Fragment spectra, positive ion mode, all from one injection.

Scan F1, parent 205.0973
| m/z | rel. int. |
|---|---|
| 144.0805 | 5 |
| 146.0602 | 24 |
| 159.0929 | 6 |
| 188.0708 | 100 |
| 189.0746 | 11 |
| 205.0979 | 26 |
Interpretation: Level 2: Tryptophan | C11H12N2O2 | [M+H]+ | NC(Cc1c[nH]c2ccccc12)C(=O)O Could also be O=C(O)CNCc1c[nH]c2ccccc12. Retention time: 1.3 min.
Assigned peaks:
  205.0979 C11H13N2O2+ (precursor)
  188.0708 C11H10NO2+
  146.0602 C9H8NO+
  144.0805 C10H10N+

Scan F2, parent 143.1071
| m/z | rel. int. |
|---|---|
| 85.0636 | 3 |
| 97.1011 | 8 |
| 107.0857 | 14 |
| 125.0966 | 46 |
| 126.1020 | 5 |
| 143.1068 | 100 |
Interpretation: C8H15O2+; most likely C8H14O2 as [M+H]+. No structure assigned. (p = 0.96). Retention time: 1.3 min.
Assigned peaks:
  143.1068 C8H15O2+ (precursor)
  125.0966 C8H13O+
  107.0857 C8H11+
  97.1011 C7H13+
  85.0636 C5H9O+
Structure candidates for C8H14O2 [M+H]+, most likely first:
  CCCC1CCCC(=O)O1, p=24%
  gamma-Octanolactone, CCCCC1CCC(=O)O1, p=12%
  something else, p=64%

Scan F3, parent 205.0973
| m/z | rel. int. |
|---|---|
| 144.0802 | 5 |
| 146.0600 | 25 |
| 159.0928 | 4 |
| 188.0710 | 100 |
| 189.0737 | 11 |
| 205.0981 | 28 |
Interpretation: Neutral formula C11H12N2O2 ([M+H]+); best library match Tryptophan, SMILES NC(Cc1c[nH]c2ccccc12)C(=O)O. The spectrum does not separate it from O=C(O)CNCc1c[nH]c2ccccc12. Retention time: 1.3 min.
Assigned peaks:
  205.0981 C11H13N2O2+ (precursor)
  188.0710 C11H10NO2+
  146.0600 C9H8NO+
  144.0802 C10H10N+

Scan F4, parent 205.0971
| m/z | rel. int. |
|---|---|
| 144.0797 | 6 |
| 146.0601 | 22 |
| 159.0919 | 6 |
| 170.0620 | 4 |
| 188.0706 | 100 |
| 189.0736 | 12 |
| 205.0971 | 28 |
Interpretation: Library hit: Tryptophan; C11H12N2O2; [M+H]+; NC(Cc1c[nH]c2ccccc12)C(=O)O. Alternative with the same formula: O=C(O)CNCc1c[nH]c2ccccc12. Retention time: 1.4 min.
Assigned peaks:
  205.0971 C11H13N2O2+ (precursor)
  188.0706 C11H10NO2+
  159.0919 C10H11N2+
  146.0601 C9H8NO+
  144.0797 C10H10N+

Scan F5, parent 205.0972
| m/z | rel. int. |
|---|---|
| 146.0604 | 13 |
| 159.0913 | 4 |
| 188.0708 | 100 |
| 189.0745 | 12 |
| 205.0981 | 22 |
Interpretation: [M+H]+ of Tryptophan (C11H12N2O2); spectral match. NC(Cc1c[nH]c2ccccc12)C(=O)O Ambiguous: O=C(O)CNCc1c[nH]c2ccccc12 fits too. Retention time: 1.4 min.
Assigned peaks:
  205.0981 C11H13N2O2+ (precursor)
  188.0708 C11H10NO2+
  159.0913 C10H11N2+
  146.0604 C9H8NO+

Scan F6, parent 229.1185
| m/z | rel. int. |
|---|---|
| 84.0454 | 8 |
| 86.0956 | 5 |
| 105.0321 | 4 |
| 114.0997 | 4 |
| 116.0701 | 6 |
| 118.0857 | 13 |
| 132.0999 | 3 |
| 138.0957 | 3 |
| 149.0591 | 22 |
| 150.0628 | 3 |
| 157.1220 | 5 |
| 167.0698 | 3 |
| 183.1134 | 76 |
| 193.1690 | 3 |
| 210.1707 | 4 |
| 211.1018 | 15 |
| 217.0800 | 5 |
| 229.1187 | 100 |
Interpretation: C10H17N2O4+; most likely C10H16N2O4 as [M+H]+. No structure assigned. (p = 0.92). Retention time: 1.4 min.
Assigned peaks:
  229.1187 C10H17N2O4+ (precursor)
  183.1134 C9H15N2O2+
  167.0698 C9H11O3+
  157.1220 C9H17O2+
  149.0591 C9H9O2+
  118.0857 C5H12NO2+
  116.0701 C5H10NO2+
  86.0956 C5H12N+
  84.0454 C4H6NO+
Structure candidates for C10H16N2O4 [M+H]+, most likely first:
  Pyroglutamylvaline, CC(C)C(NC(=O)C1CCC(=O)N1)C(=O)O, p=42%
  something else, p=58%

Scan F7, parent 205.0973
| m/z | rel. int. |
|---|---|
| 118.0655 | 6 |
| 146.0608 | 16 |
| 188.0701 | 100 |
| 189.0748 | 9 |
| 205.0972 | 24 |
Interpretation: C11H12N2O2, seen as [M+H]+. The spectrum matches Tryptophan, NC(Cc1c[nH]c2ccccc12)C(=O)O (MSI level 2). The isomer O=C(O)CNCc1c[nH]c2ccccc12 fits about as well. Retention time: 1.5 min.
Assigned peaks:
  205.0972 C11H13N2O2+ (precursor)
  188.0701 C11H10NO2+
  146.0608 C9H8NO+
  118.0655 C8H8N+

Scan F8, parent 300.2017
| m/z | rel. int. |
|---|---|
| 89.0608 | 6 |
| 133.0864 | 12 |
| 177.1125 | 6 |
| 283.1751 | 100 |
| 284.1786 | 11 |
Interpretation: C12H26O7, seen as [M+NH4]+; assigned to Hexaethylene glycol, OCCOCCOCCOCCOCCOCCO. (p = 0.96). Retention time: 1.9 min.
Assigned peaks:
  283.1751 C12H27O7+
  133.0864 C6H13O3+ (*CCOCCOCCO)
  89.0608 C4H9O2+ (*CCOCCO)
Structure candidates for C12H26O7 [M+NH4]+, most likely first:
  Hexaethylene glycol, OCCOCCOCCOCCOCCOCCO, p=96%
  something else, p=4%

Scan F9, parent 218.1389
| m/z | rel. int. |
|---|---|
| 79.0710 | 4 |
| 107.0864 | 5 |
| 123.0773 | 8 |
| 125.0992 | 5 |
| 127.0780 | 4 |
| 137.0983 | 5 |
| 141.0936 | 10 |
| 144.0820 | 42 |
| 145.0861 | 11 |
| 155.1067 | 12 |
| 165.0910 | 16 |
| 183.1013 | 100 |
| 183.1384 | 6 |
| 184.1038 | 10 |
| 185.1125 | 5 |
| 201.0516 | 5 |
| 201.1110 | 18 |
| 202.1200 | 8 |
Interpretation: C10H20NO4+; most likely C10H16O4 as [M+NH4]+. No structure assigned. (p = 0.95). Retention time: 1.9 min.
Assigned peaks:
  201.1110 C10H17O4+
  183.1013 C10H15O3+
  165.0910 C10H13O2+
  155.1067 C9H15O2+
  107.0864 C8H11+
Structure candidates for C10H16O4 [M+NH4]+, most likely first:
  6,9-dioxo-decanoic acid, CC(=O)CCC(=O)CCCCC(=O)O, p=23%
  something else, p=77%

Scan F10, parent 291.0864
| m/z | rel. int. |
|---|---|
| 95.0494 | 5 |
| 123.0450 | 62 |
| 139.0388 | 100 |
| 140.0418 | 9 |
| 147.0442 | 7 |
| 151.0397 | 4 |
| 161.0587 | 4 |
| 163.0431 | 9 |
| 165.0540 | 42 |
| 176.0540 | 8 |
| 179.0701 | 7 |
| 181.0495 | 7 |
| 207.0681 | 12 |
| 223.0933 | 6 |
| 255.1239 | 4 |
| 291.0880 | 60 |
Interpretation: Formula C15H14O6, ion [M+H]+. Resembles epicatechin (Oc1cc(O)c2c(c1)OC(c1ccc(O)c(O)c1)C(O)C2) but not peak for peak; possibly an isomer. Ambiguous: 3`,4,4`,5,7-Pentahydroxyflavan (Oc1cc(O)c2c(c1)OC(c1ccc(O)c(O)c1)CC2O) fits too. Retention time: 1.9 min.
Assigned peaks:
  291.0880 C15H15O6+ (precursor)
  181.0495 C9H9O4+
  179.0701 C10H11O3+
  165.0540 C9H9O3+
  161.0587 C10H9O2+
  151.0397 C8H7O3+
  147.0442 C9H7O2+
  139.0388 C7H7O3+
  123.0450 C7H7O2+
  95.0494 C6H7O+

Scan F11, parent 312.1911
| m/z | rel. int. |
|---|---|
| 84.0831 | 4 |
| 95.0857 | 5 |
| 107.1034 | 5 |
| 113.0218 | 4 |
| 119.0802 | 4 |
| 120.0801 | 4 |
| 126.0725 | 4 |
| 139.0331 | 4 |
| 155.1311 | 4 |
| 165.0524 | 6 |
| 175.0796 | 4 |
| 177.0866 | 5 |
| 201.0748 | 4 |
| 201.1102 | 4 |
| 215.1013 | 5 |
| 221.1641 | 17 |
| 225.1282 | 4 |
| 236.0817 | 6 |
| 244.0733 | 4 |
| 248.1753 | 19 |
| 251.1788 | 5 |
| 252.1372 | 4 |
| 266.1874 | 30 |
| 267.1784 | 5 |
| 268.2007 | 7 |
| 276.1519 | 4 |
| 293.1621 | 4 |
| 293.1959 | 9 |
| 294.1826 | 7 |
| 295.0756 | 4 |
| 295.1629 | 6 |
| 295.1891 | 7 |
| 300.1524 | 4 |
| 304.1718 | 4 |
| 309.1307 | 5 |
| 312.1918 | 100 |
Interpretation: C15H26N3O4+; most likely C15H25N3O4 as [M+H]+. No structure assigned. (p = 0.72). Retention time: 2.1 min.
Assigned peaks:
  312.1918 C15H26N3O4+ (precursor)
  295.1891 C15H25N3O3+•
  295.1629 C15H23N2O4+
  294.1826 C15H24N3O3+
  268.2007 C14H26N3O2+
  266.1874 C14H24N3O2+
  252.1372 C14H20O4+•
  248.1753 C14H22N3O+
  221.1641 C13H21N2O+
  215.1013 C9H15N2O4+
  201.0748 C7H11N3O4+•
  177.0866 C6H13N2O4+
  165.0524 C7H7N3O2+•
  120.0801 C8H10N+
  119.0802 C4H11N2O2+
  113.0218 C3H3N3O2+•
  95.0857 C7H11+

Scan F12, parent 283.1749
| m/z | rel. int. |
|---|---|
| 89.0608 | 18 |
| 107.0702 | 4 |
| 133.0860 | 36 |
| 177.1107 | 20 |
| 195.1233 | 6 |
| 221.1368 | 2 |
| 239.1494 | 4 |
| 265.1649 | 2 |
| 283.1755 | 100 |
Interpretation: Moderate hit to Hexaethylene glycol, OCCOCCOCCOCCOCCOCCO; C12H26O7 as [M+H]+. The formula is firmer than the structure. Retention time: 2.2 min.
Assigned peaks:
  283.1755 C12H27O7+ (precursor)
  239.1494 C10H23O6+
  195.1233 C8H19O5+
  177.1107 C8H17O4+
  133.0860 C6H13O3+
  89.0608 C4H9O2+

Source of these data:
Species named by the depositors: Homo sapiens
Mass spectrometer: maXis
Preparation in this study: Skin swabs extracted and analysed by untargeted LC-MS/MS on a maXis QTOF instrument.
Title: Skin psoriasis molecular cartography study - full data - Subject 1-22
